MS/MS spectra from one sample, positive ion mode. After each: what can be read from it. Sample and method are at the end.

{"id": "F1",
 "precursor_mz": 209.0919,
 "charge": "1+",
 "peakList": [[94.0656, 1.00, "C6H8N+ (*c1ccccc1N)"], [146.0600, 0.61, "C9H8NO+ (loss of CH5NO2)"], [192.0655, 0.45, "C10H10NO3+ (loss of NH3)"], [136.0758, 0.38, "C8H10NO+ (*CC(=O)c1ccccc1N)"], [174.0548, 0.37, "C10H8NO2+ (loss of H2O + NH3)"], [150.0550, 0.26, "C8H8NO2+ (loss of C2H5NO)"], [74.0243, 0.22, "C2H4NO2+"], [120.0447, 0.20, "C7H6NO+ (*C(=O)c1ccccc1N)"], [118.0654, 0.16, "C8H8N+ (loss of C2H5NO3)"], [163.0869, 0.13, "C9H11N2O+ (loss of CH2O2)"], [99.0081, 0.11, "C4H3O3+"], [209.0928, 0.11, "C10H13N2O3+ precursor"], [164.0702, 0.10, "C9H10NO2+ (loss of CH3NO)"], [132.0444, 0.06, "C8H6NO+ (loss of C2H7NO2)"], [88.0399, 0.04, "C3H6NO2+"], [95.0690, 0.04], [104.0503, 0.03, "C7H6N+"], [137.0796, 0.03], [175.0587, 0.02], [191.0807, 0.02], [149.0595, 0.02], [122.0602, 0.02], [163.1358, 0.02], [132.0548, 0.02], [99.9706, 0.02], [147.0632, 0.02], [134.0720, 0.02], [72.9514, 0.02]]}
Kynurenine, C10H12N2O3, [M+H]+, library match (level 2). SMILES Nc1ccccc1C(=O)CC(N)C(=O)O Isomers are not excluded. Elutes at 30 s.

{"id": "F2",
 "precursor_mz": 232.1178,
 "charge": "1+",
 "peakList": [[102.0554, 1.00, "C4H8NO2+"], [186.1125, 0.87, "C9H16NO3+ (loss of CH2O2)"], [56.0503, 0.49, "C3H6N+"], [142.0863, 0.41, "C7H12NO2+ (loss of C3H6O3)"], [140.1069, 0.33, "C8H14NO+ (loss of C2H4O4)"], [84.0814, 0.14, "C5H10N+"], [188.0916, 0.12, "C8H14NO4+ (loss of C2H4O)"], [232.1186, 0.09, "C10H18NO5+ precursor"], [57.0706, 0.09, "C4H9+"], [200.1037, 0.08], [84.0451, 0.08, "C4H6NO+"], [114.0915, 0.08, "C6H12NO+"], [74.0608, 0.07, "C3H8NO+"], [96.0811, 0.07, "C6H10N+"], [142.0762, 0.06], [86.0969, 0.06, "C5H12N+"], [130.0499, 0.04]]}
Likely formula C10H17NO5 ([M+H]+, ion C10H18NO5+). Confidence 0.97. Elutes at 28 s.

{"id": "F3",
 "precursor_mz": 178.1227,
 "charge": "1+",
 "peakList": [[178.1226, 1.00, "C11H16NO+ precursor"], [119.0496, 0.42, "C8H7O+ (loss of C3H9N)"], [91.0547, 0.20, "C7H7+ (loss of C4H9NO)"], [58.0660, 0.15, "C3H8N+"], [172.9424, 0.14], [56.9656, 0.13], [132.9588, 0.07]]}
Ion formula C11H16NO+; adduct and structure open. Confidence 1.00. Elutes at 45 s.
Structure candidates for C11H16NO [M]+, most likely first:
- (3-formylphenyl)methyl-trimethylazanium, C[N+](C)(C)Cc1cccc(C=O)c1 (34%)
- (2-formylphenyl)methyl-trimethylazanium, C[N+](C)(C)Cc1ccccc1C=O (27%)
- trimethyl(phenacyl)azanium, C[N+](C)(C)CC(=O)c1ccccc1 (16%)
- (4-formylphenyl)methyl-trimethylazanium, C[N+](C)(C)Cc1ccc(C=O)cc1 (4%)
- something else (19%)

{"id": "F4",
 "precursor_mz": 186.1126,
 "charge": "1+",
 "peakList": [[186.1126, 1.00, "C9H16NO3+ precursor"], [140.1070, 0.60, "C8H14NO+ (loss of CH2O2)"], [128.0707, 0.18, "C6H10NO2+ (loss of C3H6O)"], [57.0706, 0.15, "C4H9+"], [84.0449, 0.14, "C4H6NO+"], [102.0555, 0.09, "C4H8NO2+ (loss of C5H8O)"], [92.0162, 0.06], [94.8561, 0.06]]}
Ion formula C9H16NO3+; adduct and structure open. Confidence 0.99. Elutes at 28 s.

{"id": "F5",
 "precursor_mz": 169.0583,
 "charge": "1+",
 "peakList": [[151.0478, 1.00, "C5H8N2NaO2+ (loss of H2O)"], [109.0764, 0.83], [124.0871, 0.69], [96.0687, 0.51], [152.0319, 0.41, "C5H7NNaO3+ (loss of NH3)"], [126.1028, 0.32], [97.0765, 0.16], [141.0406, 0.13], [169.0575, 0.12, "C5H10N2NaO3+ precursor"], [124.0371, 0.06, "C4H7NNaO2+ (loss of CH3NO)"], [125.0711, 0.05], [153.0659, 0.04], [83.0608, 0.04], [152.0095, 0.04], [95.0608, 0.03], [152.0688, 0.03], [126.0301, 0.02], [153.0355, 0.02], [98.0355, 0.01], [72.9467, 0.01], [68.0499, 0.01]]}
Best structure, with high confidence: Glutamine, NC(=O)CCC(N)C(=O)O (C5H10N2O3, [M+Na]+). Class: Carboxylic acids and derivatives. Confidence 0.93. Elutes at 19 s.
Structure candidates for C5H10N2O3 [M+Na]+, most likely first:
- Glutamine, NC(=O)CCC(N)C(=O)O (93%)
- something else (7%)

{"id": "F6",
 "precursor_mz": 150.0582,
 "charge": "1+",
 "peakList": [[104.0532, 1.00, "C4H10NS+ (loss of CH2O2)"], [56.0503, 1.00, "C3H6N+ (loss of C2H6O2S)"], [133.0318, 0.69, "C5H9O2S+ (loss of NH3)"], [61.0114, 0.39, "C2H5S+ (loss of C3H7NO2)"], [120.0034, 0.31], [62.9825, 0.30], [102.0553, 0.29, "C4H8NO2+ (loss of CH4S)"], [87.0269, 0.12, "C4H7S+ (loss of CH5NO2)"], [150.0582, 0.10, "C5H12NO2S+ precursor"], [74.0607, 0.09, "C3H8NO+ (loss of C2H4OS)"], [122.0073, 0.05], [74.0243, 0.05, "C2H4NO2+ (loss of C3H8S)"], [90.9037, 0.04], [76.0023, 0.03], [85.0289, 0.03, "C4H5O2+ (loss of CH7NS)"], [86.0606, 0.03], [84.0450, 0.03, "C4H6NO+ (loss of CH6OS)"], [105.0564, 0.02], [74.0065, 0.02], [105.0370, 0.02, "C4H9OS+ (loss of CH3NO)"], [134.0352, 0.02], [85.0483, 0.02], [57.0537, 0.02], [131.9295, 0.02], [121.0150, 0.01], [96.0448, 0.01], [94.0652, 0.01], [132.0541, 0.01]]}
Level 2: Methionine | C5H11NO2S | [M+H]+ | C(N)(CCSC)C(=O)O. Elutes at 21 s.

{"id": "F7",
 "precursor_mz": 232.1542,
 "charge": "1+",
 "peakList": [[85.0290, 1.00, "C4H5O2+"], [232.1536, 0.24, "C11H22NO4+ precursor"], [173.0807, 0.19, "C8H13O4+ (loss of C3H9N)"], [60.0815, 0.08, "C3H10N+"], [186.1120, 0.07, "C9H16NO3+ (loss of C2H6O)"], [102.0552, 0.05, "C4H8NO2+"], [74.0610, 0.05, "C3H8NO+"], [191.8141, 0.05], [112.1390, 0.05]]}
Level 3: CAR 4:0 | C11H21NO4 | [M+H]+. Branching and the place of the chain on the backbone are not determined. Elutes at 36 s.

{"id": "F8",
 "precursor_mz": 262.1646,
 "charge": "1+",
 "peakList": [[85.0290, 1.00, "C4H5O2+"], [262.1650, 0.67, "C12H24NO5+ precursor"], [164.9203, 0.35], [145.0495, 0.25, "C6H9O4+"], [216.1230, 0.22, "C10H18NO4+ (loss of C2H6O)"], [244.1183, 0.13], [60.0816, 0.09, "C3H10N+"], [118.0864, 0.09, "C5H12NO2+"], [142.9384, 0.08], [72.0816, 0.08, "C4H10N+"], [59.0501, 0.07, "C3H7O+"], [130.0864, 0.06, "C6H12NO2+"], [144.1019, 0.06, "C7H14NO2+"], [84.0813, 0.06, "C5H10N+"], [136.0756, 0.06, "C8H10NO+"], [198.1118, 0.05], [216.0326, 0.05], [97.0288, 0.05, "C5H5O2+"], [196.0970, 0.04, "C10H14NO3+ (loss of C2H10O2)"], [86.0970, 0.04, "C5H12N+"], [177.0058, 0.04], [86.0324, 0.03], [180.1017, 0.03], [158.9965, 0.03], [143.0583, 0.03], [199.9077, 0.03], [127.0394, 0.03], [146.0921, 0.03]]}
Lipid: CAR 5:0;O (C12H23NO5, [M+H]+). Only the carbons, unsaturation and extra oxygens of the chain are known. Elutes at 24 s.

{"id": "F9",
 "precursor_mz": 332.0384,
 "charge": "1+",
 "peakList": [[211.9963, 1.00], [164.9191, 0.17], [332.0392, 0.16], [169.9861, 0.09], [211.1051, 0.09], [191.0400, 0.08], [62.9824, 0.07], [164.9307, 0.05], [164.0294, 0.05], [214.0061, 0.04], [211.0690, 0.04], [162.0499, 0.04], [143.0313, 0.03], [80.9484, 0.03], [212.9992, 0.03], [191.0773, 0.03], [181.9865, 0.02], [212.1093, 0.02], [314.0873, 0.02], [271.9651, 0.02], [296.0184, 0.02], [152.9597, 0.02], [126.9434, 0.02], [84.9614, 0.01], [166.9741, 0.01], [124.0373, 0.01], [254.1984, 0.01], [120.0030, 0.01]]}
No annotation. Elutes at 20 s.

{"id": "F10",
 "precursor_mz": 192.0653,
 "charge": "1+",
 "peakList": [[146.0601, 1.00, "C9H8NO+ (loss of CH2O2)"], [174.0550, 0.36, "C10H8NO2+ (loss of H2O)"], [150.0550, 0.32, "C8H8NO2+ (loss of C2H2O)"], [94.0656, 0.28, "C6H8N+ (loss of C4H2O3)"], [192.0655, 0.16, "C10H10NO3+ precursor"], [99.0081, 0.15, "C4H3O3+ (loss of C6H7N)"], [104.0499, 0.13, "C7H6N+ (loss of C3H4O3)"], [132.0445, 0.11, "C8H6NO+ (loss of C2H4O2)"], [164.0705, 0.05, "C9H10NO2+ (loss of CO)"], [147.0636, 0.05], [162.0548, 0.04, "C9H8NO2+ (loss of CH2O)"], [133.0650, 0.03], [118.0653, 0.03], [136.0759, 0.03], [122.0601, 0.03], [175.0586, 0.02], [120.0446, 0.02], [173.0711, 0.01]]}
Ion formula C10H10NO3+; adduct and structure open. May be an in-source fragment. Confidence 1.00. Elutes at 30 s.

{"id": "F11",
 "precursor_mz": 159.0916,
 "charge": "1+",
 "peakList": [[159.0917, 1.00, "C10H11N2+ precursor"], [132.0809, 0.62, "C9H10N+ (loss of HCN)"], [130.0653, 0.12, "C9H8N+ (loss of CH3N)"], [142.0651, 0.09, "C10H8N+ (loss of NH3)"], [113.9640, 0.06], [131.9747, 0.04], [128.9510, 0.04], [146.9611, 0.03], [133.0843, 0.03], [115.0546, 0.03, "C9H7+ (loss of CH4N2)"], [117.0579, 0.03], [55.9352, 0.03], [118.0654, 0.02], [72.9378, 0.02], [90.9482, 0.01], [153.9556, 0.01], [125.9613, 0.01], [135.9458, 0.01], [125.0026, 0.01], [131.0681, 0.01], [70.0658, 0.01], [139.0516, 0.01], [88.9689, 0.01], [117.9599, 0.01]]}
Ion formula C10H11N2+; adduct and structure open. Confidence 0.96. Elutes at 51 s.

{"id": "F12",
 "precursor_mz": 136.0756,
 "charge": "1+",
 "peakList": [[91.0547, 1.00, "C7H7+ (loss of CH3NO)"], [136.0757, 0.66, "C8H10NO+ precursor"], [119.0493, 0.57, "C8H7O+ (loss of NH3)"], [92.0499, 0.30, "C6H6N+ (loss of C2H4O)"], [108.0447, 0.10, "C6H6NO+ (loss of C2H4)"], [118.0653, 0.04, "C8H8N+ (loss of H2O)"], [92.0580, 0.04], [80.0500, 0.03], [120.0525, 0.03], [109.0649, 0.03], [107.0494, 0.03], [95.0132, 0.02], [93.0530, 0.01], [110.0602, 0.01]]}
Ion formula C8H10NO+; adduct and structure open. May be an in-source fragment. Confidence 1.00. Elutes at 23 s.

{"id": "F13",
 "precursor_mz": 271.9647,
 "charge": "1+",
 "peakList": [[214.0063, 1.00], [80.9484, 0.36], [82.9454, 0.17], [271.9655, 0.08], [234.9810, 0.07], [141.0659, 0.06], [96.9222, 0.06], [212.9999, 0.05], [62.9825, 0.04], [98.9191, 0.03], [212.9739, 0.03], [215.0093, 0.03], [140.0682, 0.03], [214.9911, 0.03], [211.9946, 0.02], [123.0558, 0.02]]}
No confident match or formula. Elutes at 20 s.

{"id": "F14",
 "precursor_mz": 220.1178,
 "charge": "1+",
 "peakList": [[90.0554, 1.00, "C3H8NO2+"], [220.1178, 0.32, "C9H18NO5+ precursor"], [202.1073, 0.30, "C9H16NO4+ (loss of H2O)"], [184.0968, 0.23, "C9H14NO3+ (loss of 2 H2O)"], [116.0345, 0.17, "C4H6NO3+ (*C(=O)NCCC(=O)O)"], [124.0759, 0.11, "C7H10NO+ (loss of C2H8O4)"], [103.0758, 0.10, "C5H11O2+ (*C(O)C(C)(C)CO)"], [85.0653, 0.08, "C5H9O+"], [142.0862, 0.07, "C7H12NO2+ (loss of C2H6O3)"], [72.0450, 0.07, "C3H6NO+"], [98.0242, 0.07, "C4H4NO2+"], [146.0602, 0.04], [95.0495, 0.04, "C6H7O+"], [175.0867, 0.03], [174.1123, 0.03, "C8H16NO3+ (loss of CH2O2)"], [166.0864, 0.03, "C9H12NO2+ (loss of 3 H2O)"], [67.0550, 0.03, "C5H7+"], [57.0707, 0.02, "C4H9+"], [69.0705, 0.02, "C5H9+"], [73.0290, 0.02, "C3H5O2+"], [113.0599, 0.02, "C6H9O2+"], [59.0500, 0.02, "C3H7O+"], [160.0967, 0.02, "C7H14NO3+ (*CNC(=O)C(O)C(C)(C)CO)"], [87.0810, 0.02, "C5H11O+"], [94.0659, 0.02], [70.0294, 0.02, "C3H4NO+"], [156.1020, 0.02, "C8H14NO2+ (loss of CH2O2 + H2O)"], [176.1180, 0.02]]}
Putatively pantothenic acid (C9H17NO5, [M+H]+): N(CCC(=O)O)C(=O)C(O)C(C)(C)CO A positional isomer or stereoisomer could give the same spectrum. Elutes at 32 s.

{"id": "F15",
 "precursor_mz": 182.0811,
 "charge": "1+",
 "peakList": [[136.0757, 1.00, "C8H10NO+ (loss of CH2O2)"], [165.0546, 0.39, "C9H9O3+ (loss of NH3)"], [123.0442, 0.37, "C7H7O2+ (loss of C2H5NO)"], [119.0493, 0.23, "C8H7O+ (loss of CH5NO2)"], [147.0440, 0.19, "C9H7O2+ (loss of H2O + NH3)"], [91.0547, 0.07, "C7H7+ (loss of C2H5NO3)"], [137.0792, 0.05], [182.0809, 0.04, "C9H12NO3+ precursor"], [95.0496, 0.03, "C6H7O+ (loss of C3H5NO2)"], [166.0580, 0.02], [124.0475, 0.02], [148.0474, 0.01], [121.0652, 0.01, "C8H9O+ (loss of CH3NO2)"]]}
[M+H]+ of Tyrosine (C9H11NO3); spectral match. C(c1ccc(O)cc1)C(N)C(=O)O. Elutes at 22 s.

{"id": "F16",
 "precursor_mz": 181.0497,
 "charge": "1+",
 "peakList": [[109.0652, 1.00, "C7H9O+ (loss of C2O3)"], [107.0496, 0.12, "C7H7O+ (loss of C2H2O3)"], [181.0492, 0.12, "C9H9O4+ precursor"], [139.9823, 0.11], [81.0705, 0.10, "C6H9+ (loss of C3O4)"], [140.0682, 0.09], [176.9806, 0.08], [153.0550, 0.07, "C8H9O3+ (loss of CO)"], [136.0761, 0.06], [91.0545, 0.06, "C7H7+ (loss of C2H2O4)"], [79.0552, 0.05, "C6H7+"], [84.9602, 0.05], [78.9565, 0.05]]}
Ion formula C9H9O4+; adduct and structure open. Confidence 0.99. Elutes at 50 s.

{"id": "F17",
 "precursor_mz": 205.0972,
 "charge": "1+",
 "peakList": [[188.0706, 1.00, "C11H10NO2+ (loss of NH3)"], [146.0600, 0.92, "C9H8NO+ (loss of C2H5NO)"], [118.0654, 0.14, "C8H8N+ (loss of C3H5NO2)"], [144.0810, 0.13, "C10H10N+ (loss of CH3NO2)"], [159.0921, 0.08, "C10H11N2+ (loss of CH2O2)"], [132.0809, 0.05, "C9H10N+ (loss of C2H3NO2)"], [189.0734, 0.05], [147.0636, 0.04], [164.1856, 0.03], [101.0008, 0.03], [84.9604, 0.03], [54.9520, 0.03]]}
Tryptophan, C11H12N2O2, [M+H]+, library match (level 2). SMILES c1(CC(N)C(=O)O)c[nH]c2ccccc12 Could also be O=C(O)CNCc1c[nH]c2ccccc12. Elutes at 49 s.

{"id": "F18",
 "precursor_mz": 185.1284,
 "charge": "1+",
 "peakList": [[126.0915, 1.00, "C7H12NO+ (loss of C2H5NO)"], [125.1074, 0.26, "C7H13N2+ (loss of C2H4O2)"], [185.1284, 0.18, "C9H17N2O2+ precursor"], [143.1178, 0.13, "C7H15N2O+ (loss of C2H2O)"], [98.0603, 0.09, "C5H8NO+ (loss of C4H9NO)"], [100.0764, 0.07, "C5H10NO+ (loss of C4H7NO)"], [127.0947, 0.04], [84.9602, 0.02]]}
Ion formula C9H17N2O2+; adduct and structure open. Confidence 1.00. Elutes at 38 s.

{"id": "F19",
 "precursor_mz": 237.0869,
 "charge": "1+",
 "peakList": [[136.0758, 1.00, "C8H10NO+"], [174.0550, 0.81, "C10H8NO2+ (loss of CH5NO2)"], [192.0655, 0.77, "C10H10NO3+ (loss of CH3NO)"], [146.0603, 0.68, "C9H8NO+ (loss of C2H5NO3)"], [94.0655, 0.46, "C6H8N+"], [202.0497, 0.28, "C11H8NO3+ (loss of H2O + NH3)"], [150.0548, 0.28, "C8H8NO2+ (*C(=O)c1ccccc1NC=O)"], [220.0604, 0.18, "C11H10NO4+ (loss of NH3)"], [164.0709, 0.13, "C9H10NO2+ (*CC(=O)c1ccccc1NC=O)"], [99.0081, 0.12, "C4H3O3+"], [120.0447, 0.12, "C7H6NO+ (*c1ccccc1NC=O)"], [118.0651, 0.10, "C8H8N+"], [237.0866, 0.08, "C11H13N2O4+ precursor"], [147.0639, 0.07], [74.0245, 0.07, "C2H4NO2+"], [145.9082, 0.06], [148.0396, 0.06, "C8H6NO2+ (*C(=O)c1ccccc1NC=O)"], [104.0507, 0.06], [101.9313, 0.05], [94.0180, 0.05], [56.9735, 0.04]]}
[M+H]+ of Formylkynurenine (C11H12N2O4); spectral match. NC(CC(=O)c1ccccc1NC=O)C(=O)O A positional isomer or stereoisomer could give the same spectrum. Elutes at 31 s.

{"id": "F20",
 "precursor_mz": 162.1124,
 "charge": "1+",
 "peakList": [[162.1124, 1.00, "C7H16NO3+ precursor"], [103.0393, 0.30, "C4H7O3+ (loss of C3H9N)"], [60.0815, 0.22, "C3H10N+"], [102.0917, 0.07, "C5H12NO+ (loss of C2H4O2)"], [85.0289, 0.07, "C4H5O2+ (loss of C3H11NO)"], [104.0427, 0.01], [57.0343, 0.01]]}
Ion formula C7H16NO3+; adduct and structure open. Confidence 1.00. Elutes at 19 s.

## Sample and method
Source: Rattus norvegicus
Instrument: Q Exactive
Extract: methanol-water methanol-water (4:1)
Strain: Sprague Dawley
Time: time point 4
Sleep: sleep deprivation
Treatment: prebiotic diet (GOS and polydextrose)
Latitude and longitude as deposited: 42.06 N, 87.67 W
Material: blood plasma
Method: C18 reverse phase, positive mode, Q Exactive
Title: ONR Primary - Stool and Plasma
